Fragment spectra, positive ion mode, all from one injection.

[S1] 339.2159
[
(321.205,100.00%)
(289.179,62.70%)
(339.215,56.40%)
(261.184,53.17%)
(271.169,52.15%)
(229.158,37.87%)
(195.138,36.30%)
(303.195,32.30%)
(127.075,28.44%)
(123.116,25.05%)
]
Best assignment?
Ion formula C19H31O5+; adduct and structure open. Confidence 1.00. RT 9.2 min.
Peak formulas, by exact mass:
123.116 C9H15+
127.075 C7H11O2+
195.138 C12H19O2+
229.158 C16H21O+
261.184 C17H25O2+
271.169 C18H23O2+
289.179 C18H25O3+
303.195 C19H27O3+
321.205 C19H29O4+
339.215 C19H31O5+ (precursor)

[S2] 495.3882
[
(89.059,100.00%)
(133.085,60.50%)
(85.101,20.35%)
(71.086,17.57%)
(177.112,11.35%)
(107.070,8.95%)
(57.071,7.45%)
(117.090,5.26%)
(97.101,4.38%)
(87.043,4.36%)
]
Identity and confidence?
Ion formula C26H55O8+; adduct and structure open. Confidence 0.99. RT 10.4 min.
Peak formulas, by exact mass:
57.071 C4H9+
71.086 C5H11+
85.101 C6H13+
87.043 C4H7O2+
89.059 C4H9O2+
97.101 C7H13+
107.070 C4H11O3+
117.090 C6H13O2+
133.085 C6H13O3+
177.112 C8H17O4+

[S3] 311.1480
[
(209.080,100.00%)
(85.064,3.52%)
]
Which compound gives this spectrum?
Likely formula C16H22O6 ([M+H]+, ion C16H23O6+). Confidence 0.95. RT 8.4 min.
Peak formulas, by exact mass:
209.080 C11H13O4+

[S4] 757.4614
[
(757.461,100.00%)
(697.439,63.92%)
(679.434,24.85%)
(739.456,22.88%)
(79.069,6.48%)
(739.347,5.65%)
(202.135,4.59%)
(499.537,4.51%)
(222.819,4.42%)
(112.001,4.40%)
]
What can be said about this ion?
No annotation. RT 8.3 min.

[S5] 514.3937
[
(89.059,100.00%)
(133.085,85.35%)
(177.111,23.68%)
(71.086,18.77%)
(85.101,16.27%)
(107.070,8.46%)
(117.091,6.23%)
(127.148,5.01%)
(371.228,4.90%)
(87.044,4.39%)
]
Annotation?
Likely formula C25H52O9 ([M+NH4]+, ion C25H56NO9+). Class: Organooxygen compounds. Confidence 0.94. RT 9.1 min.
Ranked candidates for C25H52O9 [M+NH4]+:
CCCCCCCCCOCCOCCOCCOCCOCCOCCOCCOCCO (46%)
CC(C)CCCCCCOCCOCCOCCOCCOCCOCCOCCOCCO (in silico) (3%)
something else (51%)
Peak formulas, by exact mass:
71.086 C5H11+
85.101 C6H13+
87.044 C4H7O2+
89.059 C4H9O2+
107.070 C4H11O3+
117.091 C6H13O2+
127.148 C9H19+
133.085 C6H13O3+
177.111 C8H17O4+
371.228 C16H35O9+

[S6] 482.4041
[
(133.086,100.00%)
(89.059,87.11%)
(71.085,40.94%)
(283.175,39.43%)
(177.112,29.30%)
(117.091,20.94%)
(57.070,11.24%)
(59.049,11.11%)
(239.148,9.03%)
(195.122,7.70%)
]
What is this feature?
Likely formula C25H52O7 ([M+NH4]+, ion C25H56NO7+). Class: Organooxygen compounds. Confidence 0.97. RT 10.3 min.
Ranked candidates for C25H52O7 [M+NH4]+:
CCCCCCCCCCCCCOCCOCCOCCOCCOCCOCCO (30%)
CC(C)CCCCCCCCCCOCCOCCOCCOCCOCCOCCO (11%)
something else (59%)
Peak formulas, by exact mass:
57.070 C4H9+
59.049 C3H7O+
71.085 C5H11+
117.091 C6H13O2+
195.122 C8H19O5+
239.148 C10H23O6+
283.175 C12H27O7+

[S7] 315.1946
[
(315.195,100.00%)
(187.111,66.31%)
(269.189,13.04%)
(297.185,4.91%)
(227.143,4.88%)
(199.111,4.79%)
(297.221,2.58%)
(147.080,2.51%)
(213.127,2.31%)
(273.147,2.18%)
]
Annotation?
Tentative: 1,4a-dimethyl-9-oxo-7-propan-2-yl-3,4,10,10a-tetrahydro-2H-phenanthrene-1-carboxylic acid (C20H26O3, [M+H]+), CC(C)c1ccc2c(c1)C(=O)CC1C(C)(C(=O)O)CCCC21C, or a close isomer. RT 9.2 min.
Peak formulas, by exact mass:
147.080 C10H11O+
187.111 C13H15O+
199.111 C14H15O+
213.127 C15H17O+
227.143 C16H19O+
269.189 C19H25O+
273.147 C17H21O3+
315.195 C20H27O3+ (precursor)

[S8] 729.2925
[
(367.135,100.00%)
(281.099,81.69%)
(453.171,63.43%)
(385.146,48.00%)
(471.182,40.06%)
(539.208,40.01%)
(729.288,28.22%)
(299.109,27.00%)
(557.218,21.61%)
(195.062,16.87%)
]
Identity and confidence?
Likely formula C32H50O17 ([M+Na]+, ion C32H50NaO17+). Class: Carboxylic acids and derivatives. Confidence 1.00. RT 8.2 min.
Ranked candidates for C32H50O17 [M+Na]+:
CC(O)CC(=O)OC(C)CC(=O)OC(C)CC(=O)OC(C)CC(=O)OC(C)CC(=O)OC(C)CC(=O)OC(C)CC(=O)OC(C)CC(=O)O (in silico) (23%)
something else (77%)
Peak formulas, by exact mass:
195.062 C8H12NaO4+
281.099 C12H18NaO6+
299.109 C12H20NaO7+
367.135 C16H24NaO8+
385.146 C16H26NaO9+
453.171 C20H30NaO10+
471.182 C20H32NaO11+
539.208 C24H36NaO12+
557.218 C24H38NaO13+
729.288 C32H50NaO17+ (precursor)

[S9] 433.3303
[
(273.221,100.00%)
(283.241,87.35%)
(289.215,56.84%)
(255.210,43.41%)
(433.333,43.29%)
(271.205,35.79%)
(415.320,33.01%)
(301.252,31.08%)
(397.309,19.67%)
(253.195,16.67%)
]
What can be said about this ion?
Ion formula C27H45O4+; adduct and structure open. Confidence 1.00. RT 9.7 min.
Peak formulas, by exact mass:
255.210 C19H27+
271.205 C19H27O+
273.221 C19H29O+
283.241 C21H31+
289.215 C19H29O2+
301.252 C21H33O+
397.309 C27H41O2+
415.320 C27H43O3+
433.333 C27H45O4+ (precursor)

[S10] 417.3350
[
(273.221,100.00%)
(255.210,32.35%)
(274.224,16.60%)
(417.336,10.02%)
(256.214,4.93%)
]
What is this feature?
[M+H]+ of Tigogenin (C27H44O3); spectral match. CC1CCC2(OC1)OC1CC3C4CCC5CC(O)CCC5(C)C4CCC3(C)C1C2C No standard was run, so an isomer is possible. RT 8.5 min.
Peak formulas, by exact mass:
255.210 C19H27+
273.221 C19H29O+
417.336 C27H45O3+ (precursor)

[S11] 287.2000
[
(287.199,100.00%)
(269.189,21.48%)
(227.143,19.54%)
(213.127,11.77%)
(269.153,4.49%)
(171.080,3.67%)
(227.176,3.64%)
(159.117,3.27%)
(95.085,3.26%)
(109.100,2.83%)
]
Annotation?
Ion formula C19H27O2+; adduct and structure open. Confidence 1.00. RT 8.9 min.
Peak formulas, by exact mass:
95.085 C7H11+
109.100 C8H13+
159.117 C12H15+
171.080 C12H11O+
213.127 C15H17O+
227.143 C16H19O+
269.189 C19H25O+
287.199 C19H27O2+ (precursor)

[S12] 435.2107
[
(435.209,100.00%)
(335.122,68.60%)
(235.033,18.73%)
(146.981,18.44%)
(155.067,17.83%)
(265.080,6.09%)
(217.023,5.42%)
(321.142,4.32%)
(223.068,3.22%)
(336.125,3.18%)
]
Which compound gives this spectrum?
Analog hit: a known compound | CCCCOCCOP(=O)(OCCOCCCC)OCCOCCC(C)O | [M+Na]+ | delta -2.0157 | -H2. Likely C18H37O8P, observed as [M+Na]+. Suggests two fewer hydrogens (one more ring or double bond). The formula is firmer than the structure. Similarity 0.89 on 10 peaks. RT 8.3 min.
Peak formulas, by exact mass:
146.981 C2H5NaO4P+
155.067 C6H12NaO3+
217.023 C6H11NaO5P+
235.033 C6H13NaO6P+
321.142 C12H27NaO6P+
335.122 C12H25NaO7P+
435.209 C18H37NaO8P+ (precursor)

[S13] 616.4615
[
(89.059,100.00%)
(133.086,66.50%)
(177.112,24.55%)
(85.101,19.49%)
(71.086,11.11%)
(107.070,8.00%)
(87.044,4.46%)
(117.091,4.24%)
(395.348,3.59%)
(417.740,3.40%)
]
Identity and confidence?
Likely formula C30H62O11 ([M+NH4]+, ion C30H66NO11+). Class: Organooxygen compounds. Confidence 0.95. RT 9.4 min.
Ranked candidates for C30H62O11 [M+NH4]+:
CCCCCCCCCCOCCOCCOCCOCCOCCOCCOCCOCCOCCOCCO (46%)
something else (54%)
Peak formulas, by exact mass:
71.086 C5H11+
85.101 C6H13+
87.044 C4H7O2+
89.059 C4H9O2+
107.070 C4H11O3+
117.091 C6H13O2+
133.086 C6H13O3+
177.112 C8H17O4+

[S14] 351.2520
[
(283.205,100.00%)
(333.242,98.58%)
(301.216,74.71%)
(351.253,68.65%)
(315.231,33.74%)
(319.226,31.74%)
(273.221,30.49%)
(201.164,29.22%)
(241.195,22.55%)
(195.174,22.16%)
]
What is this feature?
Ion formula C21H35O4+; adduct and structure open. Class: Prenol lipids. Confidence 1.00. RT 9.0 min.
Peak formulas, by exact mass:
195.174 C13H23O+
201.164 C15H21+
241.195 C18H25+
273.221 C19H29O+
283.205 C20H27O+
301.216 C20H29O2+
315.231 C21H31O2+
319.226 C20H31O3+
333.242 C21H33O3+
351.253 C21H35O4+ (precursor)

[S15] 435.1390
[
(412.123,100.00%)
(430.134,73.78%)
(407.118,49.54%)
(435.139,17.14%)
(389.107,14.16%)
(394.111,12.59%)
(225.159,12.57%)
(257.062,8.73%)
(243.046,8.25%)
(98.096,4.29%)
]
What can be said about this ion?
Not annotated. RT 8.8 min.

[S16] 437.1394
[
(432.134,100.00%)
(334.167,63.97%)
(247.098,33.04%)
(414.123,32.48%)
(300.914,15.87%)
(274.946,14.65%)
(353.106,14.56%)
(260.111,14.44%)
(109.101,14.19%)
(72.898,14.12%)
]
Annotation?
No annotation. RT 8.8 min.

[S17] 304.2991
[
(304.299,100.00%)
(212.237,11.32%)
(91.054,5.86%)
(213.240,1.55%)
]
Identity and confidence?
Benzododecinium, CCCCCCCCCCCC[N+](C)(C)Cc1ccccc1 or a close isomer (C21H38N, [M]+). Class: Benzene and substituted derivatives. Confidence 0.97. RT 9.0 min.
Ranked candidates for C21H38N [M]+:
Benzododecinium, CCCCCCCCCCCC[N+](C)(C)Cc1ccccc1 (97%)
something else (3%)
Peak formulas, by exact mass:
91.054 C7H7+
212.237 C14H30N+
304.299 C21H38N+ (precursor)

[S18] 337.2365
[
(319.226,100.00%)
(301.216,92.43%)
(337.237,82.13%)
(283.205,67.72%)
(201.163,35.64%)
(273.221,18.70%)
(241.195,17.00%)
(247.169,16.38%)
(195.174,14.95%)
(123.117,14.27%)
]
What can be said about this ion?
Ion formula C20H33O4+; adduct and structure open. Confidence 1.00. RT 9.4 min.
Peak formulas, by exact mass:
123.117 C9H15+
195.174 C13H23O+
201.163 C15H21+
241.195 C18H25+
247.169 C16H23O2+
273.221 C19H29O+
283.205 C20H27O+
301.216 C20H29O2+
319.226 C20H31O3+
337.237 C20H33O4+ (precursor)

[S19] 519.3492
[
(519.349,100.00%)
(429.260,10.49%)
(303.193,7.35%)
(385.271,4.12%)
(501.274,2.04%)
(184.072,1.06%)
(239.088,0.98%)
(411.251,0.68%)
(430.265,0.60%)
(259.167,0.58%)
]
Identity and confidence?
No annotation. RT 8.6 min.

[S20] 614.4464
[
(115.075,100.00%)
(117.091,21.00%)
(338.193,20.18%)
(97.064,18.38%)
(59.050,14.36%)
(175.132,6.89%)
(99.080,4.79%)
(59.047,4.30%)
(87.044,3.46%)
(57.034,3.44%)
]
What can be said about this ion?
Likely formula C30H60O11 ([M+NH4]+, ion C30H64NO11+). Confidence 0.93. RT 8.6 min.
Ranked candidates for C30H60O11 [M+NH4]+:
CC(O)COC(C)COC(C)COC(C)COC(C)COC(C)COC(C)COC(C)COC(C)COCC1CO1 (in silico) (13%)
something else (87%)
Peak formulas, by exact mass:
59.050 C3H7O+
97.064 C6H9O+
99.080 C6H11O+
115.075 C6H11O2+
117.091 C6H13O2+
175.132 C9H19O3+

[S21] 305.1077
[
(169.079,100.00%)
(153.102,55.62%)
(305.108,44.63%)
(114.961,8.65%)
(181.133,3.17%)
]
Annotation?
[M+H]+ of C12H21N2O3PS: diazinon, CCOP(=S)(OCC)Oc1cc(C)nc(C(C)C)n1. Confidence 0.93. RT 9.3 min.
Ranked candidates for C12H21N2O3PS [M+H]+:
diazinon, CCOP(=S)(OCC)Oc1cc(C)nc(C(C)C)n1 (93%)
something else (7%)
Peak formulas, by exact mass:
114.961 H4O3PS+
169.079 C8H13N2S+
305.108 C12H22N2O3PS+ (precursor)

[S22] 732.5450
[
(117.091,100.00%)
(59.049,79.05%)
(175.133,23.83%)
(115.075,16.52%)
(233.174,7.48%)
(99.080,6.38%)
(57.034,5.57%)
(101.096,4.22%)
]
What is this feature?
[M+NH4]+ of C36H74O13: PPG (12), CC(O)COC(C)COC(C)COC(C)COC(C)COC(C)COC(C)COC(C)COC(C)COC(C)COC(C)COC(C)CO. Confidence 0.93. RT 9.1 min.
Ranked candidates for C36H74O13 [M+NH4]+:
PPG (12), CC(O)COC(C)COC(C)COC(C)COC(C)COC(C)COC(C)COC(C)COC(C)COC(C)COC(C)COC(C)CO (93%)
something else (7%)
Peak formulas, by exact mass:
57.034 C3H5O+
59.049 C3H7O+
99.080 C6H11O+
101.096 C6H13O+
115.075 C6H11O2+
117.091 C6H13O2+
175.133 C9H19O3+
233.174 C12H25O4+

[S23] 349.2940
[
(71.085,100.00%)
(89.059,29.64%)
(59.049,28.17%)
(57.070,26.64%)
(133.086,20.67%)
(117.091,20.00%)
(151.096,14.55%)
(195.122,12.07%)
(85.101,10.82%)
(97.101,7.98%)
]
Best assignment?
Likely formula C19H40O5 ([M+H]+, ion C19H41O5+). Class: Organooxygen compounds. Confidence 0.96. RT 9.8 min.
Peak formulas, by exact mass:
57.070 C4H9+
59.049 C3H7O+
71.085 C5H11+
85.101 C6H13+
97.101 C7H13+
117.091 C6H13O2+
151.096 C6H15O4+
195.122 C8H19O5+

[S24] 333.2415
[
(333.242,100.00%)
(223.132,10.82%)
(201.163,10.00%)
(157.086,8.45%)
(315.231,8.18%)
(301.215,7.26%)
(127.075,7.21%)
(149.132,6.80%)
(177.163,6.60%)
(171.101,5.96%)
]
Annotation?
Ion formula C21H33O3+; adduct and structure open. Class: Prenol lipids. Confidence 1.00. RT 10.0 min.
Peak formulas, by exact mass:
127.075 C7H11O2+
149.132 C11H17+
157.086 C8H13O3+
171.101 C9H15O3+
177.163 C13H21+
201.163 C15H21+
223.132 C13H19O3+
301.215 C20H29O2+
315.231 C21H31O2+
333.242 C21H33O3+ (precursor)

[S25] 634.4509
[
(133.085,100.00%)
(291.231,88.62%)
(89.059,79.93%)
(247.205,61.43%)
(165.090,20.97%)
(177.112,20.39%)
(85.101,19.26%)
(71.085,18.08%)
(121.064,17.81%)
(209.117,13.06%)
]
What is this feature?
Level 3: C33H60O10 | [M+NH4]+ | Nonoxynol-9 or isomer | CCCCCCCCCc1ccc(OCCOCCOCCOCCOCCOCCOCCOCCOCCO)cc1. Belongs to Benzenoids > Phenol ethers. RT 9.9 min.
Peak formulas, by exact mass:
71.085 C5H11+
85.101 C6H13+
89.059 C4H9O2+
121.064 C8H9O+
133.085 C6H13O3+
165.090 C10H13O2+
177.112 C8H17O4+
209.117 C12H17O3+
247.205 C17H27O+
291.231 C19H31O2+

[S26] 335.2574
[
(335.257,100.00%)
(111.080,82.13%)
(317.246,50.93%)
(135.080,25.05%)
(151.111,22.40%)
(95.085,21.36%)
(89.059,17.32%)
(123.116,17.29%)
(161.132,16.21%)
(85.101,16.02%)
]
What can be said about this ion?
Likely formula C21H34O3 ([M+H]+, ion C21H35O3+). Confidence 0.92. RT 9.1 min.
Peak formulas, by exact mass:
85.101 C6H13+
95.085 C7H11+
111.080 C7H11O+
123.116 C9H15+
135.080 C9H11O+
151.111 C10H15O+
161.132 C12H17+
317.246 C21H33O2+
335.257 C21H35O3+ (precursor)

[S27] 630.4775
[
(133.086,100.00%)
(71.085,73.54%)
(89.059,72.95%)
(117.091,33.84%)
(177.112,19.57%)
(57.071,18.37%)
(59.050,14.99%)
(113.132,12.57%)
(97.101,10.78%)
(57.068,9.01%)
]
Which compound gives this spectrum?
Likely formula C31H64O11 ([M+NH4]+, ion C31H68NO11+). Class: Organooxygen compounds. Confidence 0.98. RT 9.7 min.
Ranked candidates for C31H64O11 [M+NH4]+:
CCCCCCCCOCC(C)OCC(C)OCC(C)OCCOCCOCCOCCOCCOCCOCCO (in silico) (14%)
CCCCC(CC)COCC(C)OCC(C)OCC(C)OCCOCCOCCOCCOCCOCCOCCO (in silico) (5%)
CCCCCCCCCCCOCCOCCOCCOCCOCCOCCOCCOCCOCCOCCO (4%)
something else (77%)
Peak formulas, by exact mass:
57.071 C4H9+
59.050 C3H7O+
71.085 C5H11+
89.059 C4H9O2+
97.101 C7H13+
113.132 C8H17+
117.091 C6H13O2+
133.086 C6H13O3+
177.112 C8H17O4+

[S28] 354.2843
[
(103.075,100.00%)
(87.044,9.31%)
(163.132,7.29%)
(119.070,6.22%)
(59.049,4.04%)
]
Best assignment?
Likely formula C17H36O6 ([M+NH4]+, ion C17H40NO6+). Confidence 0.92. RT 8.9 min.
Ranked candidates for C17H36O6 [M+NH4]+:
CCCCOCCOCCOCOCCOCCOCCCC (42%)
something else (58%)
Peak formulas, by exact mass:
59.049 C3H7O+
87.044 C4H7O2+
103.075 C5H11O2+
119.070 C5H11O3+
163.132 C8H19O3+

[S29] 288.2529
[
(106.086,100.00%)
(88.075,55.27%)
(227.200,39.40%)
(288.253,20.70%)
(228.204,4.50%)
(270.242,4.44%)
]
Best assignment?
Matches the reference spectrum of Lauryl diethanolamide. Formula C16H33NO3, ion [M+H]+, structure CCCCCCCCCCCC(=O)N(CCO)CCO. Chain, branch and double-bond positions are not determined. Compound class: Lipids and lipid-like molecules > Fatty Acyls. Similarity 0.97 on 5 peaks. RT 8.6 min.
Peak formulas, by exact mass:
88.075 C4H10NO+
106.086 C4H12NO2+
227.200 C14H27O2+
270.242 C16H32NO2+
288.253 C16H34NO3+ (precursor)

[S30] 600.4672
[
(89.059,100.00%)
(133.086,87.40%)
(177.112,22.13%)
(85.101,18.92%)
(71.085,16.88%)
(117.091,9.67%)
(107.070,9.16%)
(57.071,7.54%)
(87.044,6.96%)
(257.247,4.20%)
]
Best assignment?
[M+NH4]+, C30H62O10, C(CCCCCCCCCC)COCCOCCOCCOCCOCCOCCOCCOCCOCCO, Polidocanol [level 2] Chain, branch and double-bond positions are not determined. Belongs to Organooxygen compounds. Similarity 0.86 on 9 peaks. RT 10.4 min.
Peak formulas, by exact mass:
57.071 C4H9+
71.085 C5H11+
85.101 C6H13+
89.059 C4H9O2+
117.091 C6H13O2+
133.086 C6H13O3+
177.112 C8H17O4+
257.247 C16H33O2+

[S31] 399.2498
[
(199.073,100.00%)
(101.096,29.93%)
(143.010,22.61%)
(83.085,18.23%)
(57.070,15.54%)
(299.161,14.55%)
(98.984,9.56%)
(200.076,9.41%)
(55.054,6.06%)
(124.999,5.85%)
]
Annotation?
Putatively Tri(butoxyethyl)phosphate (C18H39O7P, [M+H]+): CCCCOCCOP(=O)(OCCOCCCC)OCCOCCCC A positional isomer or stereoisomer could give the same spectrum. RT 9.6 min.
Peak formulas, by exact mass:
57.070 C4H9+
83.085 C6H11+
98.984 H4O4P+
101.096 C6H13O+
124.999 C2H6O4P+
143.010 C2H8O5P+
199.073 C6H16O5P+
299.161 C12H28O6P+

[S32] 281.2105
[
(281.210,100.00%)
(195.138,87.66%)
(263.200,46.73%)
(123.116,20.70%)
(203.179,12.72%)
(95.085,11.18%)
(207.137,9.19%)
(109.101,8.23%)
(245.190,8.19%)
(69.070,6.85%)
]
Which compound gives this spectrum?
Ion formula C17H29O3+; adduct and structure open. Confidence 1.00. RT 9.6 min.
Peak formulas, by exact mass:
69.070 C5H9+
95.085 C7H11+
109.101 C8H13+
123.116 C9H15+
195.138 C12H19O2+
203.179 C15H23+
207.137 C13H19O2+
245.190 C17H25O+
263.200 C17H27O2+
281.210 C17H29O3+ (precursor)

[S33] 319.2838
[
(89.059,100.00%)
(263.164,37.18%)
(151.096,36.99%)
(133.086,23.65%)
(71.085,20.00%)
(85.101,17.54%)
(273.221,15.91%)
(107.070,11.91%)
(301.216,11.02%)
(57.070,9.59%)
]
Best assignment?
Likely formula C18H38O4 ([M+H]+, ion C18H39O4+). Class: Organooxygen compounds. Confidence 0.93. RT 9.6 min.
Ranked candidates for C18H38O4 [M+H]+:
Triethylene Glycol Monododecyl Ether, CCCCCCCCCCCCOCCOCCOCCO (30%)
something else (70%)
Peak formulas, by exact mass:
57.070 C4H9+
71.085 C5H11+
85.101 C6H13+
107.070 C4H11O3+
151.096 C6H15O4+

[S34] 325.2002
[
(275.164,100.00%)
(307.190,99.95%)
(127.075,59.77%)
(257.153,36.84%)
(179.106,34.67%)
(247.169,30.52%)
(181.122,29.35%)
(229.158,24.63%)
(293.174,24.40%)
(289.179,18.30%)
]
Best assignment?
Ion formula C18H29O5+; adduct and structure open. Confidence 1.00. RT 9.3 min.
Peak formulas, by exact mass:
127.075 C7H11O2+
179.106 C11H15O2+
181.122 C11H17O2+
229.158 C16H21O+
247.169 C16H23O2+
257.153 C17H21O2+
275.164 C17H23O3+
289.179 C18H25O3+
293.174 C17H25O4+
307.190 C18H27O4+

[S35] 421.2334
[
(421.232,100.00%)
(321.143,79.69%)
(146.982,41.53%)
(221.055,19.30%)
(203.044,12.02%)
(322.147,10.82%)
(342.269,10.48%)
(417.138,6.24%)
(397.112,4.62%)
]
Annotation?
Likely formula C18H39O7P ([M+Na]+, ion C18H39NaO7P+). Class: Organic phosphoric acids and derivatives. Confidence 0.98. RT 9.6 min.
Ranked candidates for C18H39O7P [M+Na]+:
Tri(butoxyethyl)phosphate, CCCCOCCOP(=O)(OCCOCCCC)OCCOCCCC (17%)
something else (83%)
Peak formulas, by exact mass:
146.982 C2H5NaO4P+
203.044 C6H13NaO4P+
221.055 C6H15NaO5P+
321.143 C12H27NaO6P+
421.232 C18H39NaO7P+ (precursor)

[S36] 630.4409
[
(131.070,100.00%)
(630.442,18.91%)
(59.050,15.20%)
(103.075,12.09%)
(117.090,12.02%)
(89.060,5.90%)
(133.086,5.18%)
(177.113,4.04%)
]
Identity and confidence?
Likely formula C30H60O12 ([M+NH4]+, ion C30H64NO12+). Confidence 0.94. RT 8.3 min.
Ranked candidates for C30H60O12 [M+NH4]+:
CC(O)COC(C)COC(C)COC(C)COC(C)COC(C)COC(C)COC(C)COC(C)COC(C)C(=O)O (in silico) (11%)
CC(O)COC(C)COC(C)COC(C)COC(C)COC(C)COC(C)COC(C)COC(C)COCCC(=O)O (4%)
something else (85%)
Peak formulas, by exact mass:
59.050 C3H7O+
89.060 C4H9O2+
103.075 C5H11O2+
117.090 C6H13O2+
131.070 C6H11O3+
133.086 C6H13O3+
630.442 C30H64NO12+ (precursor)

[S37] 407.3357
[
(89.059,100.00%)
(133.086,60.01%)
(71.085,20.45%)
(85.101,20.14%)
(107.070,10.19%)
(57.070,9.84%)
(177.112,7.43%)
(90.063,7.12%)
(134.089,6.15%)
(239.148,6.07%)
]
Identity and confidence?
Laureth-5, C22H46O6, [M+H]+, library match (level 2). SMILES CCCCCCCCCCCCOCCOCCOCCOCCOCCO The spectrum does not place double bonds or branches. (Organooxygen compounds). RT 10.0 min.
Peak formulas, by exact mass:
57.070 C4H9+
71.085 C5H11+
85.101 C6H13+
239.148 C10H23O6+

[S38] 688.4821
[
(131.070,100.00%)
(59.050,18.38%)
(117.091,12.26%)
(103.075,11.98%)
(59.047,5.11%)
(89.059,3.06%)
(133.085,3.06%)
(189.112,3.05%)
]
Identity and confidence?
Likely formula C33H66O13 ([M+NH4]+, ion C33H70NO13+). Confidence 0.95. RT 8.7 min.
Ranked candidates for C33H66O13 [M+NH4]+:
CC(O)COC(C)COC(C)COC(C)COC(C)COC(C)COC(C)COC(C)COC(C)COC(C)COC(C)C(=O)O (in silico) (12%)
CC(O)COC(C)COC(C)COC(C)COC(C)COC(C)COC(C)COC(C)COC(C)COC(C)COCCC(=O)O (6%)
something else (82%)
Peak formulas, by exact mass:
59.050 C3H7O+
103.075 C5H11O2+
117.091 C6H13O2+
131.070 C6H11O3+

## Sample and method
Source given for the study: environmental samples
MS platform: LTQ Orbitrap Elite
Material: sea spray aerosol on filter
Project: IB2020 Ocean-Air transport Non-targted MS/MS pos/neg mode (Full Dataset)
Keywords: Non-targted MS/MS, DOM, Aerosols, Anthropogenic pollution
